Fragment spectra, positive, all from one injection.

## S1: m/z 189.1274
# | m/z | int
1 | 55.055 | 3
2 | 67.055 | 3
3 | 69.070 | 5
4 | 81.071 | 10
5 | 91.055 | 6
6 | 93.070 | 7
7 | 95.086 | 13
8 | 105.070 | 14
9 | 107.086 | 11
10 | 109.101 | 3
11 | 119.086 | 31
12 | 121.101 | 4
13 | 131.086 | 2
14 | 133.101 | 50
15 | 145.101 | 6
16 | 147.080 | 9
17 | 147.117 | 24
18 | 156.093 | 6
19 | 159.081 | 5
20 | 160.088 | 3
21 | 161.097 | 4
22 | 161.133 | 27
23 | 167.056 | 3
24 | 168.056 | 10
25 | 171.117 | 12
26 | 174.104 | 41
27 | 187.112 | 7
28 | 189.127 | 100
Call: Ion formula C13H17O+; adduct and structure open. tR 427 s.

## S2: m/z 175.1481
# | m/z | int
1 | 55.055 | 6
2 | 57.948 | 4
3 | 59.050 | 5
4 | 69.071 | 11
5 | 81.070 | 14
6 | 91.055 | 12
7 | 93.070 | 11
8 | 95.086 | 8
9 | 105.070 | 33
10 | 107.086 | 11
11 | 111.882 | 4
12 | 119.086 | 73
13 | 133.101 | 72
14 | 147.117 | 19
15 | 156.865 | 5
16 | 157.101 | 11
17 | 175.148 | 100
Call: Ion formula C13H19+; adduct and structure open. tR 427 s.

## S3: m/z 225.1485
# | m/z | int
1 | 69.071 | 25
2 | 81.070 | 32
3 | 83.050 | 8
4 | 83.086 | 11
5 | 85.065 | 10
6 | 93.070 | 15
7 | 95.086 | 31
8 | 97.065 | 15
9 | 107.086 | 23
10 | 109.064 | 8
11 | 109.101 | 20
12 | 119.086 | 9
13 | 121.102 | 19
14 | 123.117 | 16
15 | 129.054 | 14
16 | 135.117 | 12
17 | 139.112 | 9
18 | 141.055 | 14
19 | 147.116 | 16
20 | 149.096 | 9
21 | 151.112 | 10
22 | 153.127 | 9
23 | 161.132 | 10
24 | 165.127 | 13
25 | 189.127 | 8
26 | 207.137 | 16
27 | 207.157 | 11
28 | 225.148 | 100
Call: Ion formula C13H21O3+; adduct and structure open. tR 428 s.

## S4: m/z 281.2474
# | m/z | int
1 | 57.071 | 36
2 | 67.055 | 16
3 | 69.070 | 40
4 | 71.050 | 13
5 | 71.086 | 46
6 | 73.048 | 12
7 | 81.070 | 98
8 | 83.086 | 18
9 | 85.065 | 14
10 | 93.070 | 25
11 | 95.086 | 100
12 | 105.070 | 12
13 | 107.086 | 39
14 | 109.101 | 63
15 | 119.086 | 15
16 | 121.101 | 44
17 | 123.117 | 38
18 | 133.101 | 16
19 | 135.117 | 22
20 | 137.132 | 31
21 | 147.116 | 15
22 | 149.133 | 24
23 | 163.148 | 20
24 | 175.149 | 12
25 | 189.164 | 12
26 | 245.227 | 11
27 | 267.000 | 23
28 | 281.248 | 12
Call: Main product ions: 121.101 C9H13+, 109.101 C8H13+, 95.086 C7H11+, 81.070 C6H9+, 71.086 C5H11+, 69.070 C5H9+. Ion formula C18H33O2+; adduct and structure open. tR 429 s.

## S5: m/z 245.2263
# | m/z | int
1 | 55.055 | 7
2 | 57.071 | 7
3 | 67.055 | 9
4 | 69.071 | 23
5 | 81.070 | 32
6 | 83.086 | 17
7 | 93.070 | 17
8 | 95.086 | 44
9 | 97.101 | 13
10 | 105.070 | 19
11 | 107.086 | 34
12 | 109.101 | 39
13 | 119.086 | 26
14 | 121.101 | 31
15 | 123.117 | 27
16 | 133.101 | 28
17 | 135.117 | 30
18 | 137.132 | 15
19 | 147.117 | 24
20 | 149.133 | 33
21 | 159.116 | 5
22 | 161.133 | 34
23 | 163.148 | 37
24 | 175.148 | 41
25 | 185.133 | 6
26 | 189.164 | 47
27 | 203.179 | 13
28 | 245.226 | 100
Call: Assigned ions: 189.164 C14H21+, 95.086 C7H11+. Ion formula C18H29+; adduct and structure open. tR 429 s.

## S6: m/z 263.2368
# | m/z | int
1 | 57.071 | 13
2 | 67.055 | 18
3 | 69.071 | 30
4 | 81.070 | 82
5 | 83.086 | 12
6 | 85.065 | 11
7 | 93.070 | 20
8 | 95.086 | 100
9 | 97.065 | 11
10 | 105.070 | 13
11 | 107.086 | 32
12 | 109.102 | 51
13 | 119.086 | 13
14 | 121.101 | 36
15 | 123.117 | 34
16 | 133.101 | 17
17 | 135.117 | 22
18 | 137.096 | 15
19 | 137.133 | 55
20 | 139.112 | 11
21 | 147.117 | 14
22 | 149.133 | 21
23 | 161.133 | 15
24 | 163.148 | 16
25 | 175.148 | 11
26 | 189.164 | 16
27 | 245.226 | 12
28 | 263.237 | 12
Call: Assigned ions: 95.086 C7H11+, 81.070 C6H9+. Likely formula C18H30O ([M+H]+, ion C18H31O+). Class: Prenol lipids. tR 431 s.
Structure candidates for C18H30O [M+H]+, most likely first: 9% 6-methyl-8-(2,6,6-trimethylcyclohexen-1-yl)oct-5-en-2-one, CC(=O)CCC=C(C)CCC1=C(C)CCCC1(C)C; 6% 5-ethyl-9,13-dimethyltetradeca-3,8,12-trien-2-one, CCC(C=CC(C)=O)CCC=C(C)CCC=C(C)C; 85% other

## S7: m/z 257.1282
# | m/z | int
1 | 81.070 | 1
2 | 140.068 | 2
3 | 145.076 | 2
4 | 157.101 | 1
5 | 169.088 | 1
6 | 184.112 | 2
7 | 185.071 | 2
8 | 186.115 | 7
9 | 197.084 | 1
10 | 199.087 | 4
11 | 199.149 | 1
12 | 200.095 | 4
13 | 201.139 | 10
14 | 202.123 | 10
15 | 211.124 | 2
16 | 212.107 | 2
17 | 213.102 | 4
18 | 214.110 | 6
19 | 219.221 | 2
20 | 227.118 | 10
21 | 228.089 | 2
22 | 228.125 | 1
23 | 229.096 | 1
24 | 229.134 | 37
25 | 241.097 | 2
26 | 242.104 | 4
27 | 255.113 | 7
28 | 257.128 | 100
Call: Fragments: 229.134 C14H17N2O+, 227.118 C14H15N2O+, 202.123 C13H16NO+. Ion formula C15H17N2O2+; adduct and structure open. May be an in-source fragment. tR 431 s.

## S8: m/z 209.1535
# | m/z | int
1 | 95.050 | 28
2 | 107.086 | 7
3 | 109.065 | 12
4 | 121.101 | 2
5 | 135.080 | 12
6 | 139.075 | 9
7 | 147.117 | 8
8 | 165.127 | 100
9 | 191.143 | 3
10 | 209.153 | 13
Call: Main product ions: 165.127 C11H17O+, 109.065 C7H9O+, 95.050 C6H7O+. Ion formula C13H21O2+; adduct and structure open. tR 432 s.

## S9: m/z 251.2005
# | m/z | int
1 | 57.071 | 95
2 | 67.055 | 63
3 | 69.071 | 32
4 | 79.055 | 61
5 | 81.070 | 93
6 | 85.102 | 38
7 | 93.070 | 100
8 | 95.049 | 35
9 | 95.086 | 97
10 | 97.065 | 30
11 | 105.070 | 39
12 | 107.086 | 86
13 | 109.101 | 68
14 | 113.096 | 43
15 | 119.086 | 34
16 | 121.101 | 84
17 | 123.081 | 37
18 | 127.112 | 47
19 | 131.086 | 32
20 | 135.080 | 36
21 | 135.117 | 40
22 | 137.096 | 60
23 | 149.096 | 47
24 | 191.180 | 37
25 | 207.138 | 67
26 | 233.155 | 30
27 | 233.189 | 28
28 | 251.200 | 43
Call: Fragments: 95.086 C7H11+, 93.070 C7H9+, 57.071 C4H9+. Ion formula C16H27O2+; adduct and structure open. tR 433 s.

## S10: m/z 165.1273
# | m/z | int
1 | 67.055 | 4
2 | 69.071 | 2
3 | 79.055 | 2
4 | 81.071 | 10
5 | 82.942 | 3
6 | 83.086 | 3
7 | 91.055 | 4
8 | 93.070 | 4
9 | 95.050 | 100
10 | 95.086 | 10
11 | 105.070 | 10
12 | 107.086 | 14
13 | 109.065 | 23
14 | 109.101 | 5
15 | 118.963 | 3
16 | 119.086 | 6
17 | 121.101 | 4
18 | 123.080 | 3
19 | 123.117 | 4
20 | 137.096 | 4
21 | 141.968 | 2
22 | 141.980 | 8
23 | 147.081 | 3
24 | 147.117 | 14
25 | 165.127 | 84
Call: Fragment formulas: 147.117 C11H15+, 109.065 C7H9O+, 95.050 C6H7O+. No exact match. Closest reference: Cashmeran, CC1C(C)(C)C2=C(C(=O)CCC2)C1(C)C ([M+H]+ 207.1743), shifted by -42.0470 (-C3H6). Likely C11H16O, observed as [M+H]+. The link is tentative. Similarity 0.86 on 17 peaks. Possibly an in-source product of S8. tR 435 s.

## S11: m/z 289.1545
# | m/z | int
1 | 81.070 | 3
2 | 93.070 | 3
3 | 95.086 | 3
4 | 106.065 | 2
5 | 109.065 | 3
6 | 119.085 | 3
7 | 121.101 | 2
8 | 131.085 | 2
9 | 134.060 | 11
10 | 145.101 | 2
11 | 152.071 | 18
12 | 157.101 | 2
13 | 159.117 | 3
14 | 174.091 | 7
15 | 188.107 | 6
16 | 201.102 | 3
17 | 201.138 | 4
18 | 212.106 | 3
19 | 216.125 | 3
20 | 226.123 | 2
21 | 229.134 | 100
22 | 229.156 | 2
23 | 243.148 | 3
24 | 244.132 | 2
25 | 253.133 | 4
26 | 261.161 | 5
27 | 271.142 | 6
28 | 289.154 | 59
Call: Assigned ions: 229.134 C14H17N2O+, 152.071 C8H10NO2+. Ion formula C16H21N2O3+; adduct and structure open. tR 435 s.

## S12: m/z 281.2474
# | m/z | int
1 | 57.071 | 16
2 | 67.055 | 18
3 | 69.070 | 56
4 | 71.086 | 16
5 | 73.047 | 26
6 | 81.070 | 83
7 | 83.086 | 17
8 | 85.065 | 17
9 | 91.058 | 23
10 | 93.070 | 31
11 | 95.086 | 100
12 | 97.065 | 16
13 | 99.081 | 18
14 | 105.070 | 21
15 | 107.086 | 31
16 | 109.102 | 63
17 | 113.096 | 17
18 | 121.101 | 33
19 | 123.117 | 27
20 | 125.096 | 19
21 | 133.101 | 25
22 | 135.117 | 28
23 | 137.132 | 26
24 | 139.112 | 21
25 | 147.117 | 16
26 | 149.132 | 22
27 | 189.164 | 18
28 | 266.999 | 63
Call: Assigned ions: 109.102 C8H13+, 95.086 C7H11+, 81.070 C6H9+. Ion formula C18H33O2+; adduct and structure open. tR 436 s.

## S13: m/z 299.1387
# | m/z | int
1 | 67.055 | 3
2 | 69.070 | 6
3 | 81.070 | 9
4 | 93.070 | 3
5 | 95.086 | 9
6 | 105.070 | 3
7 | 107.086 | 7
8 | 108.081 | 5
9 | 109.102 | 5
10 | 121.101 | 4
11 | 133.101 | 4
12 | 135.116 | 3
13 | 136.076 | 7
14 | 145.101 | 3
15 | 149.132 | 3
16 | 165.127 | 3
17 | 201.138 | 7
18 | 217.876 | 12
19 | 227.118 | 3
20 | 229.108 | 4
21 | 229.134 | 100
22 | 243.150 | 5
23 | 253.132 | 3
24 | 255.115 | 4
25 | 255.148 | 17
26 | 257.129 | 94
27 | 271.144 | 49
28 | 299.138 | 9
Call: Assigned ions: 271.144 C16H19N2O2+, 257.129 C15H17N2O2+, 229.134 C14H17N2O+. Ion formula C17H19N2O3+; adduct and structure open. tR 436 s.

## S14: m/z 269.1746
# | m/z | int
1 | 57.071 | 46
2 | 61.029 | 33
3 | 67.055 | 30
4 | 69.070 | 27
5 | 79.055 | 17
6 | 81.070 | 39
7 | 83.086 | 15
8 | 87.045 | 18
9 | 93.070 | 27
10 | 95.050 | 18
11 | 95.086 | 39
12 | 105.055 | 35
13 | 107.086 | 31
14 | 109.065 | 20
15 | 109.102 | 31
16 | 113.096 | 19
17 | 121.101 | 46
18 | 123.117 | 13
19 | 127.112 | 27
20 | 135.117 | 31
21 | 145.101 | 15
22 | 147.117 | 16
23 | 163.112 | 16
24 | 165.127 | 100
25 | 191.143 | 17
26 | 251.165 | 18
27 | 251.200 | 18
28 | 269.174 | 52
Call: Fragment formulas: 165.127 C11H17O+, 121.101 C9H13+, 81.070 C6H9+, 57.071 C4H9+. Ion formula C15H25O4+; adduct and structure open. tR 437 s.

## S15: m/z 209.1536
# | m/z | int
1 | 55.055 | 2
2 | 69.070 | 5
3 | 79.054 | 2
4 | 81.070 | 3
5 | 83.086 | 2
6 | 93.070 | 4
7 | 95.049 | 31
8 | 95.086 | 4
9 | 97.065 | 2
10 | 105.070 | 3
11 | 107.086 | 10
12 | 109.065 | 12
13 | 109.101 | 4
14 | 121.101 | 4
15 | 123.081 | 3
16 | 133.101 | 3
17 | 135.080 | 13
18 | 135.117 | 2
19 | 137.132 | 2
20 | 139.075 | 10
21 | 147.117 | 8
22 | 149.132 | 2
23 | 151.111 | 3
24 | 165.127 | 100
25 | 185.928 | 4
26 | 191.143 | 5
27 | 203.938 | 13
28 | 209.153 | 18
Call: Ion formula C13H21O2+; adduct and structure open. tR 438 s.

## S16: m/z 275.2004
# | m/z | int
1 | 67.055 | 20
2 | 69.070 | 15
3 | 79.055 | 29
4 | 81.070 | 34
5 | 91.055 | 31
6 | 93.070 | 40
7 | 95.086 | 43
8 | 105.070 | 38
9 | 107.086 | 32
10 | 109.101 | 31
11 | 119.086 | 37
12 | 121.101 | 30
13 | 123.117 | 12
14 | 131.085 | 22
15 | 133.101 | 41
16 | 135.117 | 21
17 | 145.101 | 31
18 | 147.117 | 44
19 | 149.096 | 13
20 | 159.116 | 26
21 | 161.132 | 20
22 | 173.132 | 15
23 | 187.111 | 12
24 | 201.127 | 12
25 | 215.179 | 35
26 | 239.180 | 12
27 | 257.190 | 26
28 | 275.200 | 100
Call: Fragments: 147.117 C11H15+, 133.101 C10H13+, 119.086 C9H11+, 105.070 C8H9+, 95.086 C7H11+, 93.070 C7H9+. Ion formula C18H27O2+; adduct and structure open. Class: Fatty Acyls. tR 439 s.

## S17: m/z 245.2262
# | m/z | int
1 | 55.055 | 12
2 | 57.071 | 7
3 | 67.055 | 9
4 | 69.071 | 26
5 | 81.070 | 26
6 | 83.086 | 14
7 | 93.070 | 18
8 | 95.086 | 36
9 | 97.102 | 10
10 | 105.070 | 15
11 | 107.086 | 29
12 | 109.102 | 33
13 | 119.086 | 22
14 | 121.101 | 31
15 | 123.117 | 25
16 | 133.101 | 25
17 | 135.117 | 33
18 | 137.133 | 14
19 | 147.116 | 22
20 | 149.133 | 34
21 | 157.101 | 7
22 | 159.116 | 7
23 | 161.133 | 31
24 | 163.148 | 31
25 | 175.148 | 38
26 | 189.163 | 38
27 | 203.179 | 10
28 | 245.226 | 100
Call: Fragment formulas: 189.163 C14H21+, 175.148 C13H19+, 149.133 C11H17+, 95.086 C7H11+. Ion formula C18H29+; adduct and structure open. tR 440 s.

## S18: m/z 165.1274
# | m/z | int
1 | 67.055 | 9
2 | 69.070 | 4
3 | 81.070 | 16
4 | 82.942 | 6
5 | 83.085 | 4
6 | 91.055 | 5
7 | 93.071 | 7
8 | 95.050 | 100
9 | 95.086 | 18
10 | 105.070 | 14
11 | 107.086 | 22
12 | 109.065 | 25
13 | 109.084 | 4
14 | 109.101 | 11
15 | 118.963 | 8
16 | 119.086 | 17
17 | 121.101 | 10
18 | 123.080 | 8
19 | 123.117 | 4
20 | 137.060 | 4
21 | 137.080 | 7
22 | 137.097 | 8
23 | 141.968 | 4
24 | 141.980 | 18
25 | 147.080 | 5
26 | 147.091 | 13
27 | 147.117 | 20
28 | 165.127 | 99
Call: Peaks explained: 147.117 C11H15+, 119.086 C9H11+, 109.065 C7H9O+, 107.086 C8H11+, 95.086 C7H11+, 95.050 C6H7O+. Ion formula C11H17O+; adduct and structure open. tR 441 s.

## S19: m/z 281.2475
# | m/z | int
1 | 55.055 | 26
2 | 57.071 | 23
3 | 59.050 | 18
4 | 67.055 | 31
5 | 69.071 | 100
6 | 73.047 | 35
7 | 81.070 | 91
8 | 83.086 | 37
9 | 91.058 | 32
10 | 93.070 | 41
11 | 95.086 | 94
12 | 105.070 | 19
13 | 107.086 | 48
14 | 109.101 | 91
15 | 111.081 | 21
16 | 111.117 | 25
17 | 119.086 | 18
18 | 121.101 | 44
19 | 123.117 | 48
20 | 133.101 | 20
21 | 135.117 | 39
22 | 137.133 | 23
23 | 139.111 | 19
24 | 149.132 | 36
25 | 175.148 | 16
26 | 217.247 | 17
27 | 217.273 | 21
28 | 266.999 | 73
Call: Fragment formulas: 95.086 C7H11+, 69.071 C5H9+. Ion formula C18H33O2+; adduct and structure open. Class: Fatty Acyls. tR 442 s.

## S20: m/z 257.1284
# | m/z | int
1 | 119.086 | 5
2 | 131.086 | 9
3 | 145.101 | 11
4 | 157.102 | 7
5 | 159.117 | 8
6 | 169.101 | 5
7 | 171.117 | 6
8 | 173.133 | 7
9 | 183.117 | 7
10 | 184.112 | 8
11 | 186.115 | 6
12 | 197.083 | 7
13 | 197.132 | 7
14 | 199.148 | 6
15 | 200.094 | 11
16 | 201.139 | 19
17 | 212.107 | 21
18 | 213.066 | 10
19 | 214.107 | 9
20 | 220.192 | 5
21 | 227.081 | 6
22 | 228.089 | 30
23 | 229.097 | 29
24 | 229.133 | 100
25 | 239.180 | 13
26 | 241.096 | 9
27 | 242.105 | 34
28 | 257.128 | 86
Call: Fragment formulas: 229.133 C14H17N2O+, 229.097 C13H13N2O2+, 212.107 C14H14NO+. Ion formula C15H17N2O2+; adduct and structure open. May be an in-source fragment. tR 442 s.

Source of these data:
Sample origin: Phormidium molle SAG 26.99
Instrument: Q Exactive HF
Preparation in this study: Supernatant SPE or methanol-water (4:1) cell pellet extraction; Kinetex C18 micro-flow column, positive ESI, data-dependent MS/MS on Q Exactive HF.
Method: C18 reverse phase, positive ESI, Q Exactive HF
Material: culture supernatant (SPE)
Extract: solid-phase extraction of supernatant
Data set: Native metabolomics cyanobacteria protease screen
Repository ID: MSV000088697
